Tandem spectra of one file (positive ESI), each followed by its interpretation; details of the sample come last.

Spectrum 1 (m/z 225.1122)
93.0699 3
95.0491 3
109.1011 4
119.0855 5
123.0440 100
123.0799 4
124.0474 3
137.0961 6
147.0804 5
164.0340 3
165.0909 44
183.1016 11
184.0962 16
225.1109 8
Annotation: Likely formula C12H16O4 ([M+H]+, ion C12H17O4+). Retention time: 4.2 min.

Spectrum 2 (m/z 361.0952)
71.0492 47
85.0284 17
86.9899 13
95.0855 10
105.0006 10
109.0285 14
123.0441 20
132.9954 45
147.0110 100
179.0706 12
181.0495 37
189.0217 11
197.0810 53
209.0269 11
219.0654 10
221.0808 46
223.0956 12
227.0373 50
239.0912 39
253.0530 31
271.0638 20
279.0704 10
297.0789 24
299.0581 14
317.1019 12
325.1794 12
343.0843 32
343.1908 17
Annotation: Likely formula C15H20O8S ([M+H]+, ion C15H21O8S+). Retention time: 4.2 min.
Candidates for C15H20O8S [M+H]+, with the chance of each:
CCCC(=O)c1c(O)cc(CC(O)CSCC(O)C(=O)O)oc1=O (in silico) (0.11)
something else (0.89)

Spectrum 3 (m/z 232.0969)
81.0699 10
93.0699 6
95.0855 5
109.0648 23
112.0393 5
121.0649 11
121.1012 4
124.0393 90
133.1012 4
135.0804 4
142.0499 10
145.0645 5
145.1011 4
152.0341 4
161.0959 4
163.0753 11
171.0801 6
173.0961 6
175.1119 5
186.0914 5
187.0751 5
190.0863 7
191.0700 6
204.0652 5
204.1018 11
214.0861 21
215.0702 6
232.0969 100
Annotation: The ion is C13H14NO3+. Retention time: 4.3 min.

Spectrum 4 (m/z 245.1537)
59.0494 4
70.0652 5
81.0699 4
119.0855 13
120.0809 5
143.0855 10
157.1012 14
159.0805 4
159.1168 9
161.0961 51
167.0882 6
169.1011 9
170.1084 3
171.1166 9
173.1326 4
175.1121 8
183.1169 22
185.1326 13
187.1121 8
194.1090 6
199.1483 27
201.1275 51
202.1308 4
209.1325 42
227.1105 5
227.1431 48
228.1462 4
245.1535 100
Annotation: Formula only (level 4): ion C16H21O2+; adduct uncertain. Retention time: 4.3 min.

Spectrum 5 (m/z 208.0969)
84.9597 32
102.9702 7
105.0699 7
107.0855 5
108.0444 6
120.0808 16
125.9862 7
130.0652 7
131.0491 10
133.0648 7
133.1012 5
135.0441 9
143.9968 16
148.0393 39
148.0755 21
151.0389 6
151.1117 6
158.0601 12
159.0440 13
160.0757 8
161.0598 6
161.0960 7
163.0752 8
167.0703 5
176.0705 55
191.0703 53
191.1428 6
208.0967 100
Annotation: Tentative composition C11H14NO3+. Retention time: 4.2 min.

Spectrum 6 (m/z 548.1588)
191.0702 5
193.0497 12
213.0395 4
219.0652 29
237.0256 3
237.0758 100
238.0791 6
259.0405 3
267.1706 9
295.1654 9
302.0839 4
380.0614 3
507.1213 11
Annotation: Unassigned. Retention time: 4.1 min.

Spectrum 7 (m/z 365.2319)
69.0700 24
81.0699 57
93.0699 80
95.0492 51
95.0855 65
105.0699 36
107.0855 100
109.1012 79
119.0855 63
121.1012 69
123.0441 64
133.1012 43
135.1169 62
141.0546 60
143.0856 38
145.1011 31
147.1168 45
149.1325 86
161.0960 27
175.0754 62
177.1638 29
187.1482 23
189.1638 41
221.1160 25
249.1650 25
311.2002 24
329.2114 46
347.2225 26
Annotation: The ion is C21H33O5+. Retention time: 4.2 min.

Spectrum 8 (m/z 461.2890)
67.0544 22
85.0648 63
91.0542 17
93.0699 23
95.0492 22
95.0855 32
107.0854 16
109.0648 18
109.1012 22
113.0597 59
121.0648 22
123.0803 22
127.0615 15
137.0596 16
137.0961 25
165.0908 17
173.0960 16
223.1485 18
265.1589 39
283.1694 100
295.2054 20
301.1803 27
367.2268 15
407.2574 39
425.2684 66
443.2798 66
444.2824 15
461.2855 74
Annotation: Unknown. Retention time: 4.4 min.

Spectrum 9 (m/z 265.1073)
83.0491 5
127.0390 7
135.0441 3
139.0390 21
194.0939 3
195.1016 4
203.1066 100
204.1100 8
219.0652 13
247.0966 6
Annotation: The ion is C14H17O5+. Retention time: 4.2 min.

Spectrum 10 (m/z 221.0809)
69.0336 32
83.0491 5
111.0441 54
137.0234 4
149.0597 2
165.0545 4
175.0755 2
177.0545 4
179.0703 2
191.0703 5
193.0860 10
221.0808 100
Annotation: The ion is C12H13O4+. Retention time: 4.3 min.

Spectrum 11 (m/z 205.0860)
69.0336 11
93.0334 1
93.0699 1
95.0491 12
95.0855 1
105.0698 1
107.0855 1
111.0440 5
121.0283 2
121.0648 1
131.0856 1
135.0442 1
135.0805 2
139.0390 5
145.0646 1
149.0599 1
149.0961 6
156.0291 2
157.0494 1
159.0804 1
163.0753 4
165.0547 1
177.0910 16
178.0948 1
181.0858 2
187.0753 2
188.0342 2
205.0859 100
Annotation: The ion is C12H13O3+. Retention time: 4.0 min.

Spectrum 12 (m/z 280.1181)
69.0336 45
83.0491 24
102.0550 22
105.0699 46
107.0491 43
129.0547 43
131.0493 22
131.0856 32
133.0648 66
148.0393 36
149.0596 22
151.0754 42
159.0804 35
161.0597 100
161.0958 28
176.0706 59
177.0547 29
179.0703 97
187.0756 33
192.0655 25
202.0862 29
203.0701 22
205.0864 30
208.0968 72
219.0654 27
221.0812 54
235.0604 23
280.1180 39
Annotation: The ion is C14H18NO5+. Retention time: 4.3 min.
Candidates, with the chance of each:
C=C1C(O)C2(C(=O)N1OC)C(=CCC)C=CC(=O)C2O as [M+H]+ (0.32)
CCC=C1C=CC(=O)C(O)C12C(=O)N(OC)C1(C)OC21 as [M+H]+ (0.08)
CC=CC1C=CC(=O)C(O)C12C(=O)N(OC)C(C)(O)C2O as [M+H-H2O]+ (0.04)
something else (0.56)

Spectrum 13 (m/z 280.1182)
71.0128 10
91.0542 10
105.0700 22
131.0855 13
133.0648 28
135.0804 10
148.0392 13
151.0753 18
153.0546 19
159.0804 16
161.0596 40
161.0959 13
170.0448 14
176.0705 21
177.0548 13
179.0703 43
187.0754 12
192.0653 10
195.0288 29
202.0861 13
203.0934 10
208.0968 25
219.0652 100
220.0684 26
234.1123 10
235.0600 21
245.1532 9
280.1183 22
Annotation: The ion is C14H18NO5+. Retention time: 4.1 min.

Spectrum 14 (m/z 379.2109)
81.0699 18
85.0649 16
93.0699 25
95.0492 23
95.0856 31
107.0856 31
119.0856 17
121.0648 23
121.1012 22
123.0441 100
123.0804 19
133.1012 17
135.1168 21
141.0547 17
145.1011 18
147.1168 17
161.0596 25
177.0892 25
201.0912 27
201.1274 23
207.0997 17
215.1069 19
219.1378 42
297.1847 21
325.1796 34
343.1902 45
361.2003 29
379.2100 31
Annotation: The ion is C21H31O6+. Retention time: 4.3 min.

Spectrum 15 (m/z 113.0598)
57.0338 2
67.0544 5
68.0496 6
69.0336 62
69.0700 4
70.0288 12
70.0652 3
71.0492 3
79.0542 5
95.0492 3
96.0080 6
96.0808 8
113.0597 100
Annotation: The ion is C6H9O2+. Retention time: 4.1 min.
Candidates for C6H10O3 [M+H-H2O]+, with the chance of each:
(Hydroxyethyl)methacrylate, C=C(C)C(=O)OCCO (0.39)
something else (0.61)

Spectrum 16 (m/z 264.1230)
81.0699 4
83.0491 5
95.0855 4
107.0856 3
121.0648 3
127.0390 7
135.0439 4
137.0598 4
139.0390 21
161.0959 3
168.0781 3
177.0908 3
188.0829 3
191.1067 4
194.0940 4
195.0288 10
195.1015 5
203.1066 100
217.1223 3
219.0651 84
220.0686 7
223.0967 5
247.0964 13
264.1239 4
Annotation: The ion is C14H18NO4+. Retention time: 4.2 min.

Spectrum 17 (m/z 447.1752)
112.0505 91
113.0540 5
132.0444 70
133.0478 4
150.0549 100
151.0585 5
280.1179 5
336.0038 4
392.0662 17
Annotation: No annotation. Retention time: 4.2 min.

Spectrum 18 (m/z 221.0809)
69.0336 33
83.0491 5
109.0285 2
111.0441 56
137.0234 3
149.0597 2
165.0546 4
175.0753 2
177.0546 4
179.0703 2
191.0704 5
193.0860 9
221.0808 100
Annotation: The ion is C12H13O4+. Retention time: 4.1 min.

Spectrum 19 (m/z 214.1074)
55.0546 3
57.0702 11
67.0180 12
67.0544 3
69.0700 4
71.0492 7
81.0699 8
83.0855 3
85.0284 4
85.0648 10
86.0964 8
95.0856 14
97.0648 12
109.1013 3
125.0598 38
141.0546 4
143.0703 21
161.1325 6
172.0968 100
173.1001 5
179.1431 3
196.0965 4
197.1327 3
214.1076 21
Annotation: The ion is C10H16NO4+. Retention time: 4.4 min.

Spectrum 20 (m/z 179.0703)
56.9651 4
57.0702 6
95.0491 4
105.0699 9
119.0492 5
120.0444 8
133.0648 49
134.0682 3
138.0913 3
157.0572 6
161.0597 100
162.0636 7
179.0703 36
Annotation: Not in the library, but it fragments like 1-acetyl-2,4-dimethoxybenzene (COc1ccc(C(C)=O)c(OC)c1) offset by -2.0157 = -H2. So [M+H]+ of C10H10O3. Reads as two fewer hydrogens (one more ring or double bond). The link is tentative. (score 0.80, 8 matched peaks). Retention time: 4.2 min.

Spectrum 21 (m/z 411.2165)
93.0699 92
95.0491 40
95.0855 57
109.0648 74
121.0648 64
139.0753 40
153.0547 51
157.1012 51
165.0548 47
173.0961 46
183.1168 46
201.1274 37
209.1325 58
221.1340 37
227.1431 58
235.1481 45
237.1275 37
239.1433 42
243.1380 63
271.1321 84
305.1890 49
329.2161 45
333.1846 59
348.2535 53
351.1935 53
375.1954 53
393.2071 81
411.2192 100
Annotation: Tentative composition C25H31O5+. Retention time: 4.4 min.

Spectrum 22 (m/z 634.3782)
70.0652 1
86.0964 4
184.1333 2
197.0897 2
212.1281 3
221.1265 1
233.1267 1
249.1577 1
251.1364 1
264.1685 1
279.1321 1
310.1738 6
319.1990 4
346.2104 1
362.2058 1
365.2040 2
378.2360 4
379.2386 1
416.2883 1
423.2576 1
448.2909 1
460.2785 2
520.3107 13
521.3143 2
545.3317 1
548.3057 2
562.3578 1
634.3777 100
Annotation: Likely formula C30H53N5O8 ([M+Na]+, ion C30H53N5NaO8+). Likely class: Peptidomimetics. Retention time: 4.4 min.

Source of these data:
Source: Alternaria
Acquired on: Q Exactive
Sample: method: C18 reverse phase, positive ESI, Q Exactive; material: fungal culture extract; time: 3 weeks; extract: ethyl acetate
Study: Chemical and Genetic Fungal Diversity
Repository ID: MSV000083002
